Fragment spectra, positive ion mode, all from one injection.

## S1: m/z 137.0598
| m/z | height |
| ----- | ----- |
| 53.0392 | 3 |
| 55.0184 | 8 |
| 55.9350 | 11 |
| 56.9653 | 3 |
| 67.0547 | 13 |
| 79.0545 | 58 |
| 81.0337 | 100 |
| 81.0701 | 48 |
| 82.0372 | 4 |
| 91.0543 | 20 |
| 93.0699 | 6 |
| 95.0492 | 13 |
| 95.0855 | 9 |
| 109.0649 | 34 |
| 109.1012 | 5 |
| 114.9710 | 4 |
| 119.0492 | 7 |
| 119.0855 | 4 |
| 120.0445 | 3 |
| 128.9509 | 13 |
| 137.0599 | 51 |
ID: Composition C8H9O2+; not identified further. Observed at 117 s.
Peak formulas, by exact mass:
  m/z 137.0599 precursor
  m/z 119.0492 C8H7O+
  m/z 109.0649 C7H9O+
  m/z 95.0492 C6H7O+
  m/z 93.0699 C7H9+
  m/z 91.0543 C7H7+
  m/z 81.0701 C6H9+
  m/z 81.0337 C5H5O+
  m/z 79.0545 C6H7+
  m/z 67.0547 C5H7+
  m/z 55.0184 C3H3O+

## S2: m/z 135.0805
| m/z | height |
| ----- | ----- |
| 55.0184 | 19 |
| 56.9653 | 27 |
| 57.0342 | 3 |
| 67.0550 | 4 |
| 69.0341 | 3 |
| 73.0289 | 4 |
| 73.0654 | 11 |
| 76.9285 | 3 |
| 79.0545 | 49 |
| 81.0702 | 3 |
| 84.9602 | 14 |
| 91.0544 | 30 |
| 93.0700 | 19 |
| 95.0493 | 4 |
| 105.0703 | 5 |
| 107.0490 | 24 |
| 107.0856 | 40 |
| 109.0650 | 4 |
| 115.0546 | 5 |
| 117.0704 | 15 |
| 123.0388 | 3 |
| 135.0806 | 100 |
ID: Composition C9H11O+; not identified further. Observed at 107 s.
Peak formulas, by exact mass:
  m/z 135.0806 precursor
  m/z 117.0704 C9H9+
  m/z 109.0650 C7H9O+
  m/z 107.0856 C8H11+
  m/z 107.0490 C7H7O+
  m/z 105.0703 C8H9+
  m/z 95.0493 C6H7O+
  m/z 93.0700 C7H9+
  m/z 91.0544 C7H7+
  m/z 81.0702 C6H9+
  m/z 79.0545 C6H7+
  m/z 69.0341 C4H5O+
  m/z 67.0550 C5H7+
  m/z 57.0342 C3H5O+
  m/z 55.0184 C3H3O+

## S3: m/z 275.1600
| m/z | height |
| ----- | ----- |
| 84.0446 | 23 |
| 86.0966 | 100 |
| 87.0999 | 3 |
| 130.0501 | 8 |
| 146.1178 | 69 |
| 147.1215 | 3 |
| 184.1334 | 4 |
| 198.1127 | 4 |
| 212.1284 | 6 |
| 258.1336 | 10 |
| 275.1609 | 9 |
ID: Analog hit: gamma-Glutamylleucine | CC(C)CC(NC(=O)CCC(N)C(=O)O)C(=O)O | [M+H]+ | delta +14.0157 | +CH2. (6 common, 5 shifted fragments) Likely C12H22N2O5, observed as [M+H]+. Most simply one more CH2 (methylated form or homolog), position undetermined. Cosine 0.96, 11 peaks. Observed at 108 s.
Peak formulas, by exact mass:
  m/z 275.1609 precursor
  m/z 258.1336 C12H20NO5+
  m/z 212.1284 C11H18NO3+
  m/z 198.1127 C10H16NO3+
  m/z 184.1334 C10H18NO2+
  m/z 146.1178 C7H16NO2+
  m/z 130.0501 C5H8NO3+
  m/z 86.0966 C5H12N+
  m/z 84.0446 C4H6NO+

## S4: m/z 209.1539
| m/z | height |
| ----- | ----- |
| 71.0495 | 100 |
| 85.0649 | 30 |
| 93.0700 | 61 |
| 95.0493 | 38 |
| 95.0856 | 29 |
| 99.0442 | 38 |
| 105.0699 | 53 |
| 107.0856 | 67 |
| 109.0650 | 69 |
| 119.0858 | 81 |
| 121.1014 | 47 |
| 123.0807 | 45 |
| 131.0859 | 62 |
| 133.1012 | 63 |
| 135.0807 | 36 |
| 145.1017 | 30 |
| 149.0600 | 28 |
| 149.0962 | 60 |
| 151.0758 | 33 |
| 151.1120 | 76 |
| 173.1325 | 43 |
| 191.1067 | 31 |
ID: Composition C13H21O2+; not identified further. Observed at 113 s.
Peak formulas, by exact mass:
  m/z 173.1325 C13H17+
  m/z 151.1120 C10H15O+
  m/z 151.0758 C9H11O2+
  m/z 149.0962 C10H13O+
  m/z 145.1017 C11H13+
  m/z 135.0807 C9H11O+
  m/z 133.1012 C10H13+
  m/z 131.0859 C10H11+
  m/z 123.0807 C8H11O+
  m/z 119.0858 C9H11+
  m/z 109.0650 C7H9O+
  m/z 107.0856 C8H11+
  m/z 105.0699 C8H9+
  m/z 99.0442 C5H7O2+
  m/z 95.0856 C7H11+
  m/z 95.0493 C6H7O+
  m/z 93.0700 C7H9+
  m/z 85.0649 C5H9O+
  m/z 71.0495 C4H7O+

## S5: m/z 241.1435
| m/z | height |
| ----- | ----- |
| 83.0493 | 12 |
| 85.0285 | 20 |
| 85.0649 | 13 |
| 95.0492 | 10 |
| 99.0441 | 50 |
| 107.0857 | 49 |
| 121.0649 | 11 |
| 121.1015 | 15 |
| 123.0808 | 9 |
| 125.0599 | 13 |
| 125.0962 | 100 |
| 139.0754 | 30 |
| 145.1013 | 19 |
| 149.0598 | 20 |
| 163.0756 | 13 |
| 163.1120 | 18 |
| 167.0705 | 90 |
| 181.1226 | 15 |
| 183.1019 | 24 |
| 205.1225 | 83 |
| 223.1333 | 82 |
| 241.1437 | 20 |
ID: Composition C13H21O4+; not identified further. Observed at 127 s.
Peak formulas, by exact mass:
  m/z 241.1437 precursor
  m/z 223.1333 C13H19O3+
  m/z 205.1225 C13H17O2+
  m/z 183.1019 C10H15O3+
  m/z 181.1226 C11H17O2+
  m/z 167.0705 C9H11O3+
  m/z 163.1120 C11H15O+
  m/z 163.0756 C10H11O2+
  m/z 145.1013 C11H13+
  m/z 139.0754 C8H11O2+
  m/z 125.0962 C8H13O+
  m/z 125.0599 C7H9O2+
  m/z 123.0808 C8H11O+
  m/z 121.0649 C8H9O+
  m/z 107.0857 C8H11+
  m/z 99.0441 C5H7O2+
  m/z 95.0492 C6H7O+
  m/z 85.0649 C5H9O+
  m/z 85.0285 C4H5O2+
  m/z 83.0493 C5H7O+

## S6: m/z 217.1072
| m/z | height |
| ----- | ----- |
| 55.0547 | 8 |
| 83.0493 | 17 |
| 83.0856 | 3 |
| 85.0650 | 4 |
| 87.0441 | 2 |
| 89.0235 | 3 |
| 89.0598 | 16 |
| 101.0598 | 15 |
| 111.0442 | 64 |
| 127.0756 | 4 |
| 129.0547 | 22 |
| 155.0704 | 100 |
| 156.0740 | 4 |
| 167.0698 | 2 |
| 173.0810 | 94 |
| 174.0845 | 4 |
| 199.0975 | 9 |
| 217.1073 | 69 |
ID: Composition C10H17O5+; not identified further. Observed at 124 s.
Peak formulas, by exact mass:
  m/z 217.1073 precursor
  m/z 199.0975 C10H15O4+
  m/z 173.0810 C8H13O4+
  m/z 155.0704 C8H11O3+
  m/z 129.0547 C6H9O3+
  m/z 127.0756 C7H11O2+
  m/z 111.0442 C6H7O2+
  m/z 101.0598 C5H9O2+
  m/z 89.0598 C4H9O2+
  m/z 83.0493 C5H7O+
  m/z 55.0547 C4H7+

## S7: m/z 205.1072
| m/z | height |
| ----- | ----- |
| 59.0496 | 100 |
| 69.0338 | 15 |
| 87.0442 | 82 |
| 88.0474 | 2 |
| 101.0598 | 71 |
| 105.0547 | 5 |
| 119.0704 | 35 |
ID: Likely formula C9H16O5 ([M+H]+, ion C9H17O5+). Observed at 122 s.
Ranked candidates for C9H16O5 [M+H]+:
  [(2R)-4-methoxy-4-oxobutan-2-yl] (3R)-3-hydroxybutanoate, COC(=O)CC(C)OC(=O)CC(C)O (in silico), p=11%
  something else, p=89%
Peak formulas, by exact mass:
  m/z 119.0704 C5H11O3+
  m/z 105.0547 C4H9O3+
  m/z 101.0598 C5H9O2+
  m/z 87.0442 C4H7O2+
  m/z 69.0338 C4H5O+
  m/z 59.0496 C3H7O+

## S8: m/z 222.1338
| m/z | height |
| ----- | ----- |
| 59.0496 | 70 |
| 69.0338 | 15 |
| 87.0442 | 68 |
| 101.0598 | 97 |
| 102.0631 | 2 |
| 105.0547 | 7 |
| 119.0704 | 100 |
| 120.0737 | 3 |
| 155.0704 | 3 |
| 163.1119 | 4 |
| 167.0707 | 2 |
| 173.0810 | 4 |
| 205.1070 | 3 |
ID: Likely formula C9H16O5 ([M+NH4]+, ion C9H20NO5+). Observed at 122 s.
Ranked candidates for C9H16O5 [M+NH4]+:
  [(2R)-4-methoxy-4-oxobutan-2-yl] (3R)-3-hydroxybutanoate, COC(=O)CC(C)OC(=O)CC(C)O (in silico), p=15%
  something else, p=85%
Peak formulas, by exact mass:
  m/z 119.0704 C5H11O3+
  m/z 105.0547 C4H9O3+
  m/z 101.0598 C5H9O2+
  m/z 87.0442 C4H7O2+
  m/z 69.0338 C4H5O+
  m/z 59.0496 C3H7O+

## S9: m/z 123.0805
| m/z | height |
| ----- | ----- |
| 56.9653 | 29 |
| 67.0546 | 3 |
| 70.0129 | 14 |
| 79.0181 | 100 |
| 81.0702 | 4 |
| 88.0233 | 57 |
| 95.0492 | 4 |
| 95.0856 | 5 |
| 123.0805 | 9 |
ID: Likely formula C8H10O ([M+H]+, ion C8H11O+). Observed at 112 s.
Peak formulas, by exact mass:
  m/z 123.0805 precursor
  m/z 95.0856 C7H11+
  m/z 95.0492 C6H7O+
  m/z 79.0181 C5H3O+

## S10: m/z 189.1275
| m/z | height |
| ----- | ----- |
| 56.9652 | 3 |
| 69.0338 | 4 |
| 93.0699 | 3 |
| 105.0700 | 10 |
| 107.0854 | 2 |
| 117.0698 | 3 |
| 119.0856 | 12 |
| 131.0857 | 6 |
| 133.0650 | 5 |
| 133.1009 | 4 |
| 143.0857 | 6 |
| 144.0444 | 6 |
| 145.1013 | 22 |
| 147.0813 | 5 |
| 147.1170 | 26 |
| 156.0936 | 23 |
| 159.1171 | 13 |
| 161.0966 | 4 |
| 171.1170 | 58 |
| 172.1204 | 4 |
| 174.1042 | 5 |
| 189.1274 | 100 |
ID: Composition C13H17O+; not identified further. Observed at 118 s.
Peak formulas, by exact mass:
  m/z 189.1274 precursor
  m/z 171.1170 C13H15+
  m/z 161.0966 C11H13O+
  m/z 159.1171 C12H15+
  m/z 156.0936 C12H12+•
  m/z 147.1170 C11H15+
  m/z 147.0813 C10H11O+
  m/z 145.1013 C11H13+
  m/z 143.0857 C11H11+
  m/z 133.1009 C10H13+
  m/z 133.0650 C9H9O+
  m/z 131.0857 C10H11+
  m/z 119.0856 C9H11+
  m/z 117.0698 C9H9+
  m/z 107.0854 C8H11+
  m/z 105.0700 C8H9+
  m/z 93.0699 C7H9+
  m/z 69.0338 C4H5O+

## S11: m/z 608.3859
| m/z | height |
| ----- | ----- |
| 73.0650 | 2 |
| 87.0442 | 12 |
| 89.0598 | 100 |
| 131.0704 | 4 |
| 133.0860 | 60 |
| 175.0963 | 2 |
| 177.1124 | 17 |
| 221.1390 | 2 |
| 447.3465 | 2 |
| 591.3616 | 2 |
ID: C26H54O14, [M+NH4]+: HO-PEG13-OH or an isomer (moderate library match). O(CCOCCOCCOCCO)CCOCCOCCOCCOCCOCCOCCOCCOCCO. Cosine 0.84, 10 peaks. Observed at 129 s.
Peak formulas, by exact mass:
  m/z 221.1390 C10H21O5+
  m/z 177.1124 C8H17O4+
  m/z 133.0860 C6H13O3+
  m/z 89.0598 C4H9O2+
  m/z 87.0442 C4H7O2+
  m/z 73.0650 C4H9O+

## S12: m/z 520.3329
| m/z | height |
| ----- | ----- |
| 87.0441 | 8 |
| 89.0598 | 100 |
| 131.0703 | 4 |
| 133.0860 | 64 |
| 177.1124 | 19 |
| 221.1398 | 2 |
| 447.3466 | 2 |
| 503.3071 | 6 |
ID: Level 2: undecaethylene glycol | C22H46O12 | [M+NH4]+ | OCCOCCOCCOCCOCCOCCOCCOCCOCCOCCOCCO. Class: Organic oxygen compounds / Organooxygen compounds. Observed at 123 s.
Peak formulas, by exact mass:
  m/z 503.3071 C22H47O12+
  m/z 221.1398 C10H21O5+ (*CCOCCOCCOCCOCCO)
  m/z 177.1124 C8H17O4+ (*CCOCCOCCOCCO)
  m/z 133.0860 C6H13O3+ (*CCOCCOCCO)
  m/z 131.0703 C6H11O3+
  m/z 89.0598 C4H9O2+ (*CCOCCO)
  m/z 87.0441 C4H7O2+

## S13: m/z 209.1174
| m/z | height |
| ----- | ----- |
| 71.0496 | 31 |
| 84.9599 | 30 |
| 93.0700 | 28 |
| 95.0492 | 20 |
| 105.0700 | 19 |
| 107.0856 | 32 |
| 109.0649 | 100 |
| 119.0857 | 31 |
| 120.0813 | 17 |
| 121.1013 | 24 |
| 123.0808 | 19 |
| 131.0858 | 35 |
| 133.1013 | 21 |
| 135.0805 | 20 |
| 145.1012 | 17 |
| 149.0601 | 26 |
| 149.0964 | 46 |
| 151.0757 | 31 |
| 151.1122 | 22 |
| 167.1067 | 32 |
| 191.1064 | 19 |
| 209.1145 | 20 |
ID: The ion is best explained as C12H17O3+. Observed at 109 s.
Peak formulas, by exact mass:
  m/z 191.1064 C12H15O2+
  m/z 167.1067 C10H15O2+
  m/z 151.1122 C10H15O+
  m/z 151.0757 C9H11O2+
  m/z 149.0964 C10H13O+
  m/z 149.0601 C9H9O2+
  m/z 145.1012 C11H13+
  m/z 135.0805 C9H11O+
  m/z 133.1013 C10H13+
  m/z 131.0858 C10H11+
  m/z 123.0808 C8H11O+
  m/z 119.0857 C9H11+
  m/z 109.0649 C7H9O+
  m/z 107.0856 C8H11+
  m/z 105.0700 C8H9+
  m/z 95.0492 C6H7O+
  m/z 93.0700 C7H9+
  m/z 71.0496 C4H7O+

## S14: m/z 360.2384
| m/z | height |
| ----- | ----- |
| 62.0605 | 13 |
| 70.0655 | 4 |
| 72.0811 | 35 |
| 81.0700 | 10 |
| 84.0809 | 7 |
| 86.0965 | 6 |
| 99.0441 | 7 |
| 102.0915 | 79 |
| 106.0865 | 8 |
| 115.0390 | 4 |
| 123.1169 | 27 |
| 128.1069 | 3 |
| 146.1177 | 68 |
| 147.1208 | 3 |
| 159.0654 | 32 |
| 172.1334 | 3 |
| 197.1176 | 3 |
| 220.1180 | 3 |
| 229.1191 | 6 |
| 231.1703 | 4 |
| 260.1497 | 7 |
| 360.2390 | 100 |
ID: Likely formula C18H33NO6 ([M+H]+, ion C18H34NO6+). Observed at 109 s.
Ranked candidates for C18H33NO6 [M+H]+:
  COC(=O)CCC(=O)OC1CC(C)(C)N(OCC(C)(C)O)C(C)(C)C1, p=4%
  CC(C)(O)CON1C(C)(C)CC(OC(=O)CCCC(=O)O)CC1(C)C, p=3%
  CC1(C)CC(O)CC(C)(C)N1CCOCCOC(=O)CCCC(=O)O (in silico), p=3%
  something else, p=90%
Peak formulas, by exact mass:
  m/z 360.2390 precursor
  m/z 260.1497 C12H22NO5+
  m/z 159.0654 C7H11O4+
  m/z 146.1177 C7H16NO2+
  m/z 123.1169 C9H15+
  m/z 115.0390 C5H7O3+
  m/z 106.0865 C4H12NO2+
  m/z 102.0915 C5H12NO+
  m/z 99.0441 C5H7O2+
  m/z 86.0965 C5H12N+
  m/z 84.0809 C5H10N+
  m/z 81.0700 C6H9+
  m/z 72.0811 C4H10N+
  m/z 70.0655 C4H8N+
  m/z 62.0605 C2H8NO+

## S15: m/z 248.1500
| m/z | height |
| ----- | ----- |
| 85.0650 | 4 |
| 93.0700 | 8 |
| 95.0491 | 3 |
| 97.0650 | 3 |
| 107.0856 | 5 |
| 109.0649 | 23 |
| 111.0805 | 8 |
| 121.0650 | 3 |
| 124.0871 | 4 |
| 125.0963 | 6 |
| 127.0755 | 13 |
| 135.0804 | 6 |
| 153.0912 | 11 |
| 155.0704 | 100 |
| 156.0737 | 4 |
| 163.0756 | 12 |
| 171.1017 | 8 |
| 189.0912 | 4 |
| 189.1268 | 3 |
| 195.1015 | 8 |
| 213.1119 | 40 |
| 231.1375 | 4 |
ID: Likely formula C11H18O5 ([M+NH4]+, ion C11H22NO5+). Observed at 127 s.
Peak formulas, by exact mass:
  m/z 213.1119 C11H17O4+
  m/z 195.1015 C11H15O3+
  m/z 171.1017 C9H15O3+
  m/z 163.0756 C10H11O2+
  m/z 155.0704 C8H11O3+
  m/z 153.0912 C9H13O2+
  m/z 135.0804 C9H11O+
  m/z 127.0755 C7H11O2+
  m/z 125.0963 C8H13O+
  m/z 111.0805 C7H11O+
  m/z 109.0649 C7H9O+
  m/z 107.0856 C8H11+
  m/z 93.0700 C7H9+

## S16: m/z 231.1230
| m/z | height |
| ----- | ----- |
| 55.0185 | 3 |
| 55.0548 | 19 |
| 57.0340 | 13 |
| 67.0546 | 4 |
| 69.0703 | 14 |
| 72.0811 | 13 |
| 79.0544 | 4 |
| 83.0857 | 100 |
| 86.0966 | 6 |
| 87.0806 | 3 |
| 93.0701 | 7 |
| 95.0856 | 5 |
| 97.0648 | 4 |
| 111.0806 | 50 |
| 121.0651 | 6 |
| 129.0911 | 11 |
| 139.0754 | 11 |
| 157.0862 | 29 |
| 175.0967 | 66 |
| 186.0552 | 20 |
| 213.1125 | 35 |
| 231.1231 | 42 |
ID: Composition C11H19O5+; not identified further. Observed at 118 s.
Peak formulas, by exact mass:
  m/z 231.1231 precursor
  m/z 213.1125 C11H17O4+
  m/z 175.0967 C8H15O4+
  m/z 157.0862 C8H13O3+
  m/z 139.0754 C8H11O2+
  m/z 129.0911 C7H13O2+
  m/z 121.0651 C8H9O+
  m/z 111.0806 C7H11O+
  m/z 97.0648 C6H9O+
  m/z 95.0856 C7H11+
  m/z 93.0701 C7H9+
  m/z 83.0857 C6H11+
  m/z 69.0703 C5H9+
  m/z 57.0340 C3H5O+
  m/z 55.0548 C4H7+

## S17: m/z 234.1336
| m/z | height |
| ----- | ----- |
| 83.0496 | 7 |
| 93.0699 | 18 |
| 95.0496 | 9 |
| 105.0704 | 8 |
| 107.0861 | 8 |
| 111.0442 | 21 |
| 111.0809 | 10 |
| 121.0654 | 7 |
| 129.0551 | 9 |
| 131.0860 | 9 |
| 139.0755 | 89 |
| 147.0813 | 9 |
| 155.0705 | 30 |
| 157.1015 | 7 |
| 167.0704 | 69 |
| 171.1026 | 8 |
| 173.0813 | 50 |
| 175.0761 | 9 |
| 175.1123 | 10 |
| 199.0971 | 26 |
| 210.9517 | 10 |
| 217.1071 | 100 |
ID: Likely formula C10H16O5 ([M+NH4]+, ion C10H20NO5+). Observed at 126 s.
Peak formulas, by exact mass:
  m/z 217.1071 C10H17O5+
  m/z 199.0971 C10H15O4+
  m/z 173.0813 C8H13O4+
  m/z 171.1026 C9H15O3+
  m/z 167.0704 C9H11O3+
  m/z 155.0705 C8H11O3+
  m/z 139.0755 C8H11O2+
  m/z 129.0551 C6H9O3+
  m/z 121.0654 C8H9O+
  m/z 111.0809 C7H11O+
  m/z 111.0442 C6H7O2+
  m/z 107.0861 C8H11+
  m/z 105.0704 C8H9+
  m/z 95.0496 C6H7O+
  m/z 93.0699 C7H9+
  m/z 83.0496 C5H7O+

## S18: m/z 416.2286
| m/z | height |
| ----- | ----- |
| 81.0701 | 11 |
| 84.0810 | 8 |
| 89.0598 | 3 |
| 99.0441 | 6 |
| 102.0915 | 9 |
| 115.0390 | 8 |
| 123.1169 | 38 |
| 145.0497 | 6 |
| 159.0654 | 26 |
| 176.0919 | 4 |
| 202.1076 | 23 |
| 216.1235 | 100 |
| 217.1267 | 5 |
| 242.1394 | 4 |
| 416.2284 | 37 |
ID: Likely formula C20H33NO8 ([M+H]+, ion C20H34NO8+). Observed at 114 s.
Peak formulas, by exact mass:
  m/z 416.2284 precursor
  m/z 216.1235 C10H18NO4+
  m/z 202.1076 C9H16NO4+
  m/z 159.0654 C7H11O4+
  m/z 145.0497 C6H9O4+
  m/z 123.1169 C9H15+
  m/z 115.0390 C5H7O3+
  m/z 102.0915 C5H12NO+
  m/z 99.0441 C5H7O2+
  m/z 84.0810 C5H10N+
  m/z 81.0701 C6H9+

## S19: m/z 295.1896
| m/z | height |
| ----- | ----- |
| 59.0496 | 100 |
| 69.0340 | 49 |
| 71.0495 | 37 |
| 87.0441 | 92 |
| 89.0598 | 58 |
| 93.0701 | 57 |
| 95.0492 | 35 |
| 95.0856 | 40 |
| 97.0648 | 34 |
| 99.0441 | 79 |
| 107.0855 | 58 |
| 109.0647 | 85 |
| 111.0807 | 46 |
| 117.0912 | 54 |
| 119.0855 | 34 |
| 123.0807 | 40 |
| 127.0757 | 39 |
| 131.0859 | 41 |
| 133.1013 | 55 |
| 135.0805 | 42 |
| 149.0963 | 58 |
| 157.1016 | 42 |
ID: Likely formula C17H26O4 ([M+H]+, ion C17H27O4+). Observed at 128 s.
Ranked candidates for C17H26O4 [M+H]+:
  CC(=O)OCC=C(C)C=CC12OC1(C)CC(O)CC2(C)C, p=9%
  CC(=O)OCC=C(C)C=C=C1C(C)(C)CC(O)CC1(C)O, p=4%
  something else, p=87%
Peak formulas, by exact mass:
  m/z 157.1016 C12H13+
  m/z 149.0963 C10H13O+
  m/z 135.0805 C9H11O+
  m/z 133.1013 C10H13+
  m/z 131.0859 C10H11+
  m/z 127.0757 C7H11O2+
  m/z 123.0807 C8H11O+
  m/z 119.0855 C9H11+
  m/z 117.0912 C6H13O2+
  m/z 111.0807 C7H11O+
  m/z 109.0647 C7H9O+
  m/z 107.0855 C8H11+
  m/z 99.0441 C5H7O2+
  m/z 97.0648 C6H9O+
  m/z 95.0856 C7H11+
  m/z 95.0492 C6H7O+
  m/z 93.0701 C7H9+
  m/z 87.0441 C4H7O2+
  m/z 71.0495 C4H7O+
  m/z 69.0340 C4H5O+
  m/z 59.0496 C3H7O+

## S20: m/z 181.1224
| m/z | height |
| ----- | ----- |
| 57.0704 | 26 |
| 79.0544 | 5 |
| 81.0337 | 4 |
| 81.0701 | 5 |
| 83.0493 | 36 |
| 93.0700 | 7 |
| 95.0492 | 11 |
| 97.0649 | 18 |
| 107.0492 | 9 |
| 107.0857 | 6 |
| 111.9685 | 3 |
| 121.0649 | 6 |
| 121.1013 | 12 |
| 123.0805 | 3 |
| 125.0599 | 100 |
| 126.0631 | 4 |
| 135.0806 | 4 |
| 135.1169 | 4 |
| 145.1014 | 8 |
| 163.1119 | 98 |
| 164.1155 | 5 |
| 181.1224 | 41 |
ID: Likely formula C11H16O2 ([M+H]+, ion C11H17O2+). Observed at 116 s.
Ranked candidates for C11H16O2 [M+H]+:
  3-methyl-1-(7-oxabicyclo[2.2.1]heptan-2-yl)but-2-en-1-one, CC(C)=CC(=O)C1CC2CCC1O2, p=10%
  2,2-dimethyl-5,6,7,8-tetrahydro-3H-chromen-4-one, CC1(C)CC(=O)C2=C(CCCC2)O1, p=6%
  CC(C)=CC(=O)CC1CCCC1=O (in silico), p=3%
  something else, p=81%
Peak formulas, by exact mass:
  m/z 181.1224 precursor
  m/z 163.1119 C11H15O+
  m/z 145.1014 C11H13+
  m/z 135.1169 C10H15+
  m/z 135.0806 C9H11O+
  m/z 125.0599 C7H9O2+
  m/z 121.0649 C8H9O+
  m/z 107.0857 C8H11+
  m/z 107.0492 C7H7O+
  m/z 97.0649 C6H9O+
  m/z 95.0492 C6H7O+
  m/z 93.0700 C7H9+
  m/z 83.0493 C5H7O+
  m/z 81.0701 C6H9+
  m/z 79.0544 C6H7+
  m/z 57.0704 C4H9+

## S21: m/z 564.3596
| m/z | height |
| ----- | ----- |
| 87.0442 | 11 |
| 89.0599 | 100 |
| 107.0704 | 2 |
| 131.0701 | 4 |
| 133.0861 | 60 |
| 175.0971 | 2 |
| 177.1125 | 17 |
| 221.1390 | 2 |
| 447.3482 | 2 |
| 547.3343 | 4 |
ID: dodecaethylene glycol, C24H50O13, [M+NH4]+, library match (level 2). SMILES O(CCO)CCOCCOCCOCCOCCOCCOCCOCCOCCOCCOCCO. (Organic oxygen compounds > Organooxygen compounds). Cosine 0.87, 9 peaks. Observed at 127 s.
Peak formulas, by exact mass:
  m/z 547.3343 C24H51O13+
  m/z 221.1390 C10H21O5+ (*CCOCCOCCOCCOCCO)
  m/z 177.1125 C8H17O4+ (*CCOCCOCCOCCO)
  m/z 175.0971 C8H15O4+
  m/z 133.0861 C6H13O3+ (*CCOCCOCCO)
  m/z 131.0701 C6H11O3+
  m/z 89.0599 C4H9O2+ (*CCOCCO)
  m/z 87.0442 C4H7O2+

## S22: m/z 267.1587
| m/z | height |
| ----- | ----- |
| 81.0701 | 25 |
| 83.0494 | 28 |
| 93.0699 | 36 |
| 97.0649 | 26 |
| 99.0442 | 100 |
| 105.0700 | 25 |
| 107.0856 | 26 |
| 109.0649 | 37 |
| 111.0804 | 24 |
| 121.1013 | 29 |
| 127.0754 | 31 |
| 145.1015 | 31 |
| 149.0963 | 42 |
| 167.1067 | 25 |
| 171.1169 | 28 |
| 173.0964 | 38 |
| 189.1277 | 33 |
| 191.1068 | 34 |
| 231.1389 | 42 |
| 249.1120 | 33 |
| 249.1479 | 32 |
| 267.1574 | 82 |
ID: Composition C15H23O4+; not identified further. Observed at 128 s.
Peak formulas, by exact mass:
  m/z 267.1574 precursor
  m/z 249.1479 C15H21O3+
  m/z 231.1389 C15H19O2+
  m/z 191.1068 C12H15O2+
  m/z 189.1277 C13H17O+
  m/z 173.0964 C12H13O+
  m/z 171.1169 C13H15+
  m/z 167.1067 C10H15O2+
  m/z 149.0963 C10H13O+
  m/z 145.1015 C11H13+
  m/z 127.0754 C7H11O2+
  m/z 111.0804 C7H11O+
  m/z 109.0649 C7H9O+
  m/z 107.0856 C8H11+
  m/z 105.0700 C8H9+
  m/z 99.0442 C5H7O2+
  m/z 97.0649 C6H9O+
  m/z 93.0699 C7H9+
  m/z 83.0494 C5H7O+
  m/z 81.0701 C6H9+

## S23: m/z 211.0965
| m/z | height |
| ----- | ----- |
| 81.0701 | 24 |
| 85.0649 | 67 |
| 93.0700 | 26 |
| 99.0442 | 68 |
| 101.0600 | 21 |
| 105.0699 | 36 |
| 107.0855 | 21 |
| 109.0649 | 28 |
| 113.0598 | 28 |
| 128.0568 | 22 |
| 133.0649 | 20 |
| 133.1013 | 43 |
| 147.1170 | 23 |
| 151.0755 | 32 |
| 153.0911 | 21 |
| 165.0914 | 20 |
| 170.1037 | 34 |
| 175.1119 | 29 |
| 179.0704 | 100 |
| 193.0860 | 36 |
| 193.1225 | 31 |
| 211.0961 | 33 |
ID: Composition C11H15O4+; not identified further. Observed at 120 s.
Peak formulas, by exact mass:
  m/z 211.0961 precursor
  m/z 193.0860 C11H13O3+
  m/z 179.0704 C10H11O3+
  m/z 165.0914 C10H13O2+
  m/z 153.0911 C9H13O2+
  m/z 151.0755 C9H11O2+
  m/z 133.1013 C10H13+
  m/z 133.0649 C9H9O+
  m/z 113.0598 C6H9O2+
  m/z 109.0649 C7H9O+
  m/z 107.0855 C8H11+
  m/z 105.0699 C8H9+
  m/z 101.0600 C5H9O2+
  m/z 99.0442 C5H7O2+
  m/z 93.0700 C7H9+
  m/z 85.0649 C5H9O+
  m/z 81.0701 C6H9+

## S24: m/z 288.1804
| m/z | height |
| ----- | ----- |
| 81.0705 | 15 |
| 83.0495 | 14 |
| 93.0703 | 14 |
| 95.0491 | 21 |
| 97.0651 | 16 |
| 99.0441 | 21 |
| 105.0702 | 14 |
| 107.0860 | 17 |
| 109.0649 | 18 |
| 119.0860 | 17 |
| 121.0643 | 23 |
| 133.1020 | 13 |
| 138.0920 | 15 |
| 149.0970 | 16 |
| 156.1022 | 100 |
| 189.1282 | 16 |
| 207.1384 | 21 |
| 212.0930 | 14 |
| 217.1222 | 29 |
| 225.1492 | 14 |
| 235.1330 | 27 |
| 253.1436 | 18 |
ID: Composition C14H26NO5+; not identified further. Observed at 127 s.
Peak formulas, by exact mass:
  m/z 253.1436 C14H21O4+
  m/z 235.1330 C14H19O3+
  m/z 225.1492 C13H21O3+
  m/z 217.1222 C14H17O2+
  m/z 207.1384 C13H19O2+
  m/z 189.1282 C13H17O+
  m/z 156.1022 C8H14NO2+
  m/z 149.0970 C10H13O+
  m/z 133.1020 C10H13+
  m/z 121.0643 C8H9O+
  m/z 119.0860 C9H11+
  m/z 109.0649 C7H9O+
  m/z 107.0860 C8H11+
  m/z 105.0702 C8H9+
  m/z 99.0441 C5H7O2+
  m/z 97.0651 C6H9O+
  m/z 95.0491 C6H7O+
  m/z 93.0703 C7H9+
  m/z 83.0495 C5H7O+
  m/z 81.0705 C6H9+

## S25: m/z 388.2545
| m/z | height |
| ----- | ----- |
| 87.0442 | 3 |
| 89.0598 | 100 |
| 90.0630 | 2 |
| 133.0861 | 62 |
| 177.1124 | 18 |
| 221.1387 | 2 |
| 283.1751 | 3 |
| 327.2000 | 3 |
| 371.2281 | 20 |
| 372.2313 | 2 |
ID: [M+NH4]+ of C16H34O9: Octaethylene glycol, OCCOCCOCCOCCOCCOCCOCCOCCO. Observed at 108 s.
Ranked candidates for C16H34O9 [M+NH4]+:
  Octaethylene glycol, OCCOCCOCCOCCOCCOCCOCCOCCO, p=90%
  something else, p=10%
Peak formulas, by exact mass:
  m/z 371.2281 C16H35O9+
  m/z 177.1124 C8H17O4+ (*CCOCCOCCOCCO)
  m/z 133.0861 C6H13O3+ (*CCOCCOCCO)
  m/z 89.0598 C4H9O2+ (*CCOCCO)

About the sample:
Source given for the study: environmental samples
Acquired on: Q Exactive
Study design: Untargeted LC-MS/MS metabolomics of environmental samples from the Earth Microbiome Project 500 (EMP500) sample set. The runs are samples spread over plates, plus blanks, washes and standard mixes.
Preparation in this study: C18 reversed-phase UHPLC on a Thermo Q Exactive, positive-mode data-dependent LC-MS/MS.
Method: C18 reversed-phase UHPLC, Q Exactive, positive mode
Project: EMP 500 Metabolomics
